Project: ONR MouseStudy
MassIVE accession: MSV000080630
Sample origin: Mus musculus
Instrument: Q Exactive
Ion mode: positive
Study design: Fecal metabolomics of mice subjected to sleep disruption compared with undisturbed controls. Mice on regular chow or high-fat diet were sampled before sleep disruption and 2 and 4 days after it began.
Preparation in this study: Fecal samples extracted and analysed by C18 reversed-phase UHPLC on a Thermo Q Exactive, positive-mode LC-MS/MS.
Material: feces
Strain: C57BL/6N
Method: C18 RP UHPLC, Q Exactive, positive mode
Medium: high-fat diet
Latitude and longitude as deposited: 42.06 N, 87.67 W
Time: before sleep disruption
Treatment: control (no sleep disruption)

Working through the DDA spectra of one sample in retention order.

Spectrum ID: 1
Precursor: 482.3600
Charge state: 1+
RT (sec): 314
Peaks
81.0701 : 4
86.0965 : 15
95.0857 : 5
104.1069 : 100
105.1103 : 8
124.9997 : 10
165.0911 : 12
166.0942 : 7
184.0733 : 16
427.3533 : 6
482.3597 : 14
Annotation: Tentative: LPC O-16:0 (C24H52NO6P, [M+H]+). Belongs to ether lysophosphatidylcholine.
Annotated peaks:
  m/z 482.3597 precursor
  m/z 184.0733 C5H15NO4P+
  m/z 124.9997 C2H6O4P+
  m/z 104.1069 C5H14NO+
  m/z 86.0965 C5H12N+

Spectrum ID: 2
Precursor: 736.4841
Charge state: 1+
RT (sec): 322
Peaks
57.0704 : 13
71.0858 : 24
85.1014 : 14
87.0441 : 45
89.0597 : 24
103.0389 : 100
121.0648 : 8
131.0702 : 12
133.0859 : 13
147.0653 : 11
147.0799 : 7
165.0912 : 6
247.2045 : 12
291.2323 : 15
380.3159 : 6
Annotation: Ion C37H70NO13+, likely [M+NH4]+ of C37H66O13; structure open. Likely class: Phenol ethers.
Annotated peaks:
  m/z 380.3159 C23H42NO3+
  m/z 291.2323 C19H31O2+
  m/z 247.2045 C17H27O+
  m/z 165.0912 C10H13O2+
  m/z 147.0799 C10H11O+
  m/z 147.0653 C6H11O4+
  m/z 133.0859 C6H13O3+
  m/z 131.0702 C6H11O3+
  m/z 121.0648 C8H9O+
  m/z 103.0389 C4H7O3+
  m/z 89.0597 C4H9O2+
  m/z 87.0441 C4H7O2+
  m/z 85.1014 C6H13+
  m/z 71.0858 C5H11+
  m/z 57.0704 C4H9+
Structure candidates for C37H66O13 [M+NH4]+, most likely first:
  CCCCCCCCCc1ccc(OCCOCCOCCOCCOCCOCCOCCOCCOCCOCCOCC(=O)O)cc1 (45%)
  CCC(C)CCC(CC)c1ccc(OCCOCCOCCOCCOCCOCCOCCOCCOCCOCCOCC(=O)O)cc1 (7%)
  not listed (48%)

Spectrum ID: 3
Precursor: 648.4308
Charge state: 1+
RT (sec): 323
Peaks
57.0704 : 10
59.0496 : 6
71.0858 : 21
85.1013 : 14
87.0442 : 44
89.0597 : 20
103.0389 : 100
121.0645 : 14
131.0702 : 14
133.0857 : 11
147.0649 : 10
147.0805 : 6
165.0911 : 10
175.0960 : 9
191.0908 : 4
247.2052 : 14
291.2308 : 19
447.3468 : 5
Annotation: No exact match. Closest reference: Nonoxynol-9, CCCCCCCCCc1ccc(OCCOCCOCCOCCOCCOCCOCCOCCOCCO)cc1 ([M+NH4]+ 634.4525), shifted by +13.9793 (+O -H2). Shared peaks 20, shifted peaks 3. So [M+NH4]+ of C33H58O11. Probably CH2 oxidized to a carbonyl; the site is not known. Treat the relationship as a lead only.
Annotated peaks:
  m/z 291.2308 C19H31O2+
  m/z 247.2052 C17H27O+
  m/z 191.0908 C8H15O5+
  m/z 175.0960 C8H15O4+
  m/z 165.0911 C10H13O2+
  m/z 147.0805 C10H11O+
  m/z 147.0649 C6H11O4+
  m/z 133.0857 C6H13O3+
  m/z 131.0702 C6H11O3+
  m/z 121.0645 C8H9O+
  m/z 103.0389 C4H7O3+
  m/z 89.0597 C4H9O2+
  m/z 87.0442 C4H7O2+
  m/z 85.1013 C6H13+
  m/z 71.0858 C5H11+
  m/z 57.0704 C4H9+

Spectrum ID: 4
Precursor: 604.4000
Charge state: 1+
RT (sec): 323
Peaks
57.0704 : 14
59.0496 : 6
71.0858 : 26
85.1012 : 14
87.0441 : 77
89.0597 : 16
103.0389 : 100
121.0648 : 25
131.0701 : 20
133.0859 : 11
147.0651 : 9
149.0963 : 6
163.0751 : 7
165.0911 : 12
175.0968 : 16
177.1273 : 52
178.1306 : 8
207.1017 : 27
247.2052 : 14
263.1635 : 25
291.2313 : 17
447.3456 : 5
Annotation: Ion C31H58NO10+, likely [M+NH4]+ of C31H54O10; structure open.
Annotated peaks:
  m/z 447.3456 C28H47O4+ loss of C3H11NO6
  m/z 291.2313 C19H31O2+
  m/z 263.1635 C16H23O3+
  m/z 247.2052 C17H27O+
  m/z 207.1017 C12H15O3+
  m/z 177.1273 C12H17O+
  m/z 175.0968 C8H15O4+
  m/z 165.0911 C10H13O2+
  m/z 163.0751 C10H11O2+
  m/z 149.0963 C10H13O+
  m/z 147.0651 C6H11O4+
  m/z 133.0859 C6H13O3+
  m/z 131.0701 C6H11O3+
  m/z 121.0648 C8H9O+
  m/z 103.0389 C4H7O3+
  m/z 89.0597 C4H9O2+
  m/z 87.0441 C4H7O2+
  m/z 85.1012 C6H13+
  m/z 71.0858 C5H11+
  m/z 59.0496 C3H7O+
  m/z 57.0704 C4H9+

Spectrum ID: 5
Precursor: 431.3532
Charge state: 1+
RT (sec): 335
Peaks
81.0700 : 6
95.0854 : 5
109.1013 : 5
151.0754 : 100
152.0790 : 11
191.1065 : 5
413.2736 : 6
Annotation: Ion formula C28H47O3+; adduct and structure open. Likely class: Prenol lipids.
Annotated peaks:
  m/z 191.1065 C12H15O2+
  m/z 151.0754 C9H11O2+
  m/z 109.1013 C8H13+
  m/z 95.0854 C7H11+
  m/z 81.0700 C6H9+

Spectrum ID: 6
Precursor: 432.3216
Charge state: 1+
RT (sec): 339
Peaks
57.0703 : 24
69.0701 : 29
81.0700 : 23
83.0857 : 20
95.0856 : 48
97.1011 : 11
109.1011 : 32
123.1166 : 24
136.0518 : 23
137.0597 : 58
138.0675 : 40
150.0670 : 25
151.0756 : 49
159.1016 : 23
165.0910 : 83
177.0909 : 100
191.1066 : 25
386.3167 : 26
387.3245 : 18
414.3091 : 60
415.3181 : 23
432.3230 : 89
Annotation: Level 4: C25H41N3O3 | [M+H]+.
Annotated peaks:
  m/z 432.3230 precursor
  m/z 415.3181 C25H41N3O2+•
  m/z 414.3091 C25H40N3O2+ loss of H2O
  m/z 387.3245 C24H41N3O+•
  m/z 386.3167 C24H40N3O+ loss of CH2O2
  m/z 191.1066 C12H15O2+
  m/z 177.0909 C11H13O2+
  m/z 165.0910 C10H13O2+
  m/z 159.1016 C8H15O3+
  m/z 151.0756 C9H11O2+
  m/z 150.0670 C7H8N3O+
  m/z 138.0675 C8H10O2+•
  m/z 137.0597 C8H9O2+
  m/z 136.0518 C8H8O2+•
  m/z 123.1166 C9H15+
  m/z 109.1011 C8H13+
  m/z 97.1011 C7H13+
  m/z 95.0856 C7H11+
  m/z 83.0857 C6H11+
  m/z 81.0700 C6H9+
  m/z 69.0701 C5H9+
  m/z 57.0703 C4H9+

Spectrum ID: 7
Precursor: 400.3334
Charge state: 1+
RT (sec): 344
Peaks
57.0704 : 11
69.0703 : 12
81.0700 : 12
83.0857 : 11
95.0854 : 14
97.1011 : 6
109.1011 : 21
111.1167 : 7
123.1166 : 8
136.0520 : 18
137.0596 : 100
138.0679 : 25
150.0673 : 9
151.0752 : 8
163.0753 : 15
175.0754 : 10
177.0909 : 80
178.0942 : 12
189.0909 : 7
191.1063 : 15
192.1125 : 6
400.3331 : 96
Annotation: Precursor ion composition C27H44O2+; no structure assigned.
Annotated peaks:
  m/z 400.3331 precursor
  m/z 191.1063 C12H15O2+
  m/z 189.0909 C12H13O2+
  m/z 177.0909 C11H13O2+
  m/z 175.0754 C11H11O2+
  m/z 163.0753 C10H11O2+
  m/z 151.0752 C9H11O2+
  m/z 138.0679 C8H10O2+•
  m/z 137.0596 C8H9O2+
  m/z 136.0520 C8H8O2+•
  m/z 123.1166 C9H15+
  m/z 111.1167 C8H15+
  m/z 109.1011 C8H13+
  m/z 97.1011 C7H13+
  m/z 95.0854 C7H11+
  m/z 83.0857 C6H11+
  m/z 81.0700 C6H9+
  m/z 69.0703 C5H9+
  m/z 57.0704 C4H9+

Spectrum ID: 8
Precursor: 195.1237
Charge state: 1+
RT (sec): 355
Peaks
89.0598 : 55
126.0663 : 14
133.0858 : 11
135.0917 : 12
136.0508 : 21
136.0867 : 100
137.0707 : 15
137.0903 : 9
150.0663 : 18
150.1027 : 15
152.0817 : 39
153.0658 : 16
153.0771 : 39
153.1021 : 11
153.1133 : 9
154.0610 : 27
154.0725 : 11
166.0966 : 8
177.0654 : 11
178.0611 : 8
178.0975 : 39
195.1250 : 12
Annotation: Ion formula C9H15N4O+; adduct and structure open. This ion alone may not settle the call.
Annotated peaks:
  m/z 195.1250 precursor
  m/z 178.0975 C9H12N3O+ loss of NH3
  m/z 166.0966 C8H12N3O+ loss of CH3N
  m/z 153.1133 C7H13N4+ loss of C2H2O
  m/z 153.1021 C8H13N2O+ loss of CH2N2
  m/z 153.0771 C6H9N4O+ loss of C3H6
  m/z 152.0817 C7H10N3O+ loss of C2H5N
  m/z 150.1027 C8H12N3+ loss of CH3NO
  m/z 150.0663 C7H8N3O+ loss of C2H7N
  m/z 137.0707 C7H9N2O+ loss of C2H6N2
  m/z 136.0867 C7H10N3+ loss of C2H5NO
  m/z 136.0508 C6H6N3O+ loss of C3H9N
  m/z 135.0917 C8H11N2+ loss of CH4N2O
  m/z 126.0663 C5H8N3O+ loss of C4H7N
